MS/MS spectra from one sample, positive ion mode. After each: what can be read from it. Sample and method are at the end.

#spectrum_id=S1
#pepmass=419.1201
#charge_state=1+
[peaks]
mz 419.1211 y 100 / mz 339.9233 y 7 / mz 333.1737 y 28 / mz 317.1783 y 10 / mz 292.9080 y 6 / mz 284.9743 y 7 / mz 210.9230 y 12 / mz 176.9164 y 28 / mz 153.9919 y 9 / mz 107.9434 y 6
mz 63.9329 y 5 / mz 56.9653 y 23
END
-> Unknown. RT = 466 s

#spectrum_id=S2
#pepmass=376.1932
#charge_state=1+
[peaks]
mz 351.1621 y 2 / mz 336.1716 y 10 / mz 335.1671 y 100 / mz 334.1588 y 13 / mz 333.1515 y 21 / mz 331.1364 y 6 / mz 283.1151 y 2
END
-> No annotation. RT = 467 s

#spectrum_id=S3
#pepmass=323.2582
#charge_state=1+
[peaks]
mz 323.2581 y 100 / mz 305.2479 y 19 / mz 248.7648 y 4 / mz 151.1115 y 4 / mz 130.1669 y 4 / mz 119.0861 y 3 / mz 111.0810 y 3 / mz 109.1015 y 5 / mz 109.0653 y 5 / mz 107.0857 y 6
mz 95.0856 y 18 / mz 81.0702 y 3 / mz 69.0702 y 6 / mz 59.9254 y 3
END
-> Composition C20H35O3+; not identified further. RT = 470 s.
Annotated peaks: 323.2581 = precursor | 305.2479 = C20H33O2+ loss of H2O | 151.1115 = C10H15O+ | 119.0861 = C9H11+ | 111.0810 = C7H11O+ | 109.1015 = C8H13+ | 109.0653 = C7H9O+ | 107.0857 = C8H11+ | 95.0856 = C7H11+ | 81.0702 = C6H9+ | 69.0702 = C5H9+

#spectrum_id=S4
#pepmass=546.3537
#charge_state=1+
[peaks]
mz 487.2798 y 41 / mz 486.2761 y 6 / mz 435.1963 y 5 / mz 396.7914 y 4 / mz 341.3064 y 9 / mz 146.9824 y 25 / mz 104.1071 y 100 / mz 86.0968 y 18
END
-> C26H54NO7P, seen as [M+Na]+: LPC 18:0. Class: lysophosphatidylcholine. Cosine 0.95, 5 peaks. RT = 479 s.
Annotated peaks: 487.2798 = C23H45NaO7P+ loss of C3H9N | 341.3064 = C21H41O3+ | 146.9824 = C2H5NaO4P+ | 104.1071 = C5H14NO+ | 86.0968 = C5H12N+

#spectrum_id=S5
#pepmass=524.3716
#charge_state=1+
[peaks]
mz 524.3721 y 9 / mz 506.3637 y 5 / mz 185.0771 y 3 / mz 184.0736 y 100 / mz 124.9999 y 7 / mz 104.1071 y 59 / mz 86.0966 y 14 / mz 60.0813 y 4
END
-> Level 3: LPC 18:0 | C26H54NO7P | [M+H]+. RT = 485 s.
Annotated peaks: 524.3721 = precursor | 184.0736 = C5H15NO4P+ | 124.9999 = C2H6O4P+ | 104.1071 = C5H14NO+ | 86.0966 = C5H12N+

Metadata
Source: Mus musculus
Acquired on: Q Exactive
Preparation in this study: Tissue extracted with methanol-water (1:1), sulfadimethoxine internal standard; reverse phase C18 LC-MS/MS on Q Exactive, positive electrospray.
Extract: methanol-water (1:1)
Method: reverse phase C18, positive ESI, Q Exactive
Data set: ABX 3D Mouse Plates 1-16
